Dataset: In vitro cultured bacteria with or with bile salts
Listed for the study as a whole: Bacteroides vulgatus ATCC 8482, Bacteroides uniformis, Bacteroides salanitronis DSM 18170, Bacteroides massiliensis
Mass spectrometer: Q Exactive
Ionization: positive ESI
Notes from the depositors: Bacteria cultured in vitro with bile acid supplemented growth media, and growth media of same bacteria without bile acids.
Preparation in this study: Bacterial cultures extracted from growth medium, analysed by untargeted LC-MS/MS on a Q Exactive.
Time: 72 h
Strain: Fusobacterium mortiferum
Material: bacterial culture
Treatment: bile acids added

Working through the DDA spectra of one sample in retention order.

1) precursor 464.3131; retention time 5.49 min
464.3120	28	C23H47NO6P+ (precursor)
446.3028	15	C23H45NO5P+ loss of H2O
390.2782	6	C20H41NO4P+ loss of C3H6O2
357.7970	5
311.3141	14
310.3103	60	C20H40NO+
293.3030	20
292.2998	100	C20H38N+
278.8522	5
173.0212	6	C3H10O6P+
155.0105	13	C3H8O5P+
142.0268	6	C2H9NO4P+
109.1015	6	C8H13+
98.9842	7	H4O4P+
95.0856	12	C7H11+
91.8889	10
84.0809	7	C5H10N+
83.0857	6	C6H11+
81.0701	10	C6H9+
70.0656	5	C4H8N+
69.0703	8	C5H9+
67.0546	10	C5H7+
What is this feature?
Likely formula C23H46NO6P ([M+H]+, ion C23H47NO6P+). Likely class: Glycerophospholipids.
Chance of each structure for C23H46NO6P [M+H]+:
- 0.13 CCCCCC=CCC=CCCCCCCCCNCCOP(=O)(O)OCC(O)CO (in silico)
- 0.87 none of these

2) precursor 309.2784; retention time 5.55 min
177.1641	7	C13H21+
163.1479	8	C12H19+
151.1481	17	C11H19+
149.1327	21	C11H17+
137.1328	9	C10H17+
135.1169	7	C10H15+
123.1169	27	C9H15+
121.1015	8	C9H13+
111.0805	5	C7H11O+
110.1047	8
109.1013	100	C8H13+
107.0854	6	C8H11+
96.9218	5
95.0855	27	C7H11+
90.9767	25
85.0648	7	C5H9O+
83.0857	11	C6H11+
81.0700	17	C6H9+
69.0702	16	C5H9+
67.0545	6	C5H7+
57.0704	7	C4H9+
55.0547	5	C4H7+
Best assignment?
The ion is C20H37O2+.

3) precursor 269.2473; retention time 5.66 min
269.2471	12	C17H33O2+ (precursor)
233.2261	15	C17H29+ loss of 2 H2O
191.1795	25	C14H23+ loss of C3H10O2
163.1483	16
151.1480	10	C11H19+
149.1325	20
137.1327	36	C10H17+
135.1171	17	C10H15+
135.0033	19
127.1119	16	C8H15O+
124.1204	10
123.1170	51	C9H15+
121.1013	15	C9H13+
111.1169	19	C8H15+
109.1013	100	C8H13+
107.0857	22	C8H11+
97.1013	17	C7H13+
95.0855	36	C7H11+
85.0649	13	C5H9O+
83.0856	38	C6H11+
81.0700	19	C6H9+
69.0702	75	C5H9+
Identity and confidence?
The ion is C17H33O2+.

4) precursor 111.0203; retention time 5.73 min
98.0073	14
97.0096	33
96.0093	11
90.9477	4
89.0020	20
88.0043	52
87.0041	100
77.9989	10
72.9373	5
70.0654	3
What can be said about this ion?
No annotation.

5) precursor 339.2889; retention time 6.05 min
322.2836	20
321.2788	56	C21H37O2+ loss of H2O
179.1432	12	C12H19O+
151.1482	39	C11H19+
151.1116	12	C10H15O+
149.1326	18	C11H17+
137.0964	40	C9H13O+
135.1171	18	C10H15+
123.1169	44	C9H15+
121.1014	25	C9H13+
113.0598	13	C6H9O2+
111.1170	13	C8H15+
111.0805	20	C7H11O+
109.1012	100	C8H13+
107.0856	26	C8H11+
97.1013	18	C7H13+
95.0855	38	C7H11+
90.9766	31
83.0857	23	C6H11+
81.0700	23	C6H9+
69.0702	34	C5H9+
57.0703	16	C4H9+
What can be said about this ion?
The ion is C21H39O3+.

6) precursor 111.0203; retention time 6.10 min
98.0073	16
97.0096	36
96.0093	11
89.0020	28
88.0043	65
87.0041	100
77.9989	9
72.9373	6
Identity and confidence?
Unknown.

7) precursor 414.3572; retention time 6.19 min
379.3197	12	C24H43O3+ loss of H2O + NH3
226.9515	7
193.1961	6	C14H25+
151.1482	20	C11H19+
143.1070	6	C8H15O2+
137.1329	8	C10H17+
135.0806	9	C9H11O+
125.0966	7	C8H13O+
123.1168	30	C9H15+
121.1015	6	C9H13+
119.0857	100	C9H11+
109.1013	59	C8H13+
97.1011	14	C7H13+
95.0855	32	C7H11+
90.9766	34
89.0597	7
83.0856	9	C6H11+
81.0699	10	C6H9+
71.0858	9	C5H11+
69.0702	10	C5H9+
64.9778	7
57.0703	6	C4H9+
What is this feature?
Likely formula C24H44O4 ([M+NH4]+, ion C24H48NO4+).

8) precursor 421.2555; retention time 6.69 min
421.2561	100	C22H38NaO6+ (precursor)
410.3003	6
350.2043	6
340.1215	6
333.9197	6
299.0294	7
226.9513	10
216.9227	19
202.2588	6
196.2386	5
172.1412	8
171.1380	45	C10H19O2+
158.9641	18
153.0547	33	C8H9O3+
142.9663	5
127.1119	58	C8H15O+
109.1014	8	C8H13+
91.8889	9
90.9766	31
82.9452	6
80.9480	26
57.0703	13	C4H9+
Which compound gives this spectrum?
The ion is C22H38NaO6+. Likely class: Carboxylic acids and derivatives. This ion alone may not settle the call.

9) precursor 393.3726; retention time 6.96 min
383.7021	8
375.1994	7
195.1231	40
191.1801	7	C14H23+
184.8896	12
151.1482	26	C11H19+
150.0268	7
137.1330	16	C10H17+
133.0861	15
123.1170	34	C9H15+
110.1047	8
109.1013	100	C8H13+
97.1013	11	C7H13+
95.0855	36	C7H11+
90.9767	8
89.0596	26
85.0648	13	C5H9O+
83.0856	16	C6H11+
81.0700	20	C6H9+
71.0858	8	C5H11+
69.0702	18	C5H9+
57.0704	7	C4H9+
Which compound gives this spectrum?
The ion is C26H49O2+.

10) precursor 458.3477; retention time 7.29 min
389.2769	5
325.1822	5
300.9596	5
255.1229	20
199.0608	13	C9H11O5+
192.0909	5
182.0533	13
181.0497	100	C9H9O4+
157.0494	17	C7H9O4+
153.0548	7	C8H9O3+
144.0501	5
141.0549	20	C7H9O3+
137.0604	8	C8H9O2+
135.0808	13	C9H11O+
119.0857	55	C9H11+
110.0681	6
109.0649	42	C7H9O+
107.0856	5	C8H11+
99.0442	5	C5H7O2+
91.8892	10
71.0858	9	C5H11+
57.0703	5	C4H9+
What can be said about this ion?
The ion is C25H48NO6+.

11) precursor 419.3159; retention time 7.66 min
392.6953	3
149.0235	78	C8H5O3+
94.9750	3
85.1013	62	C6H13+
72.0892	5
71.0858	100	C5H11+
57.0703	42	C4H9+
Which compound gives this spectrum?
Formula only (level 4): C26H42O4, [M+H]+.
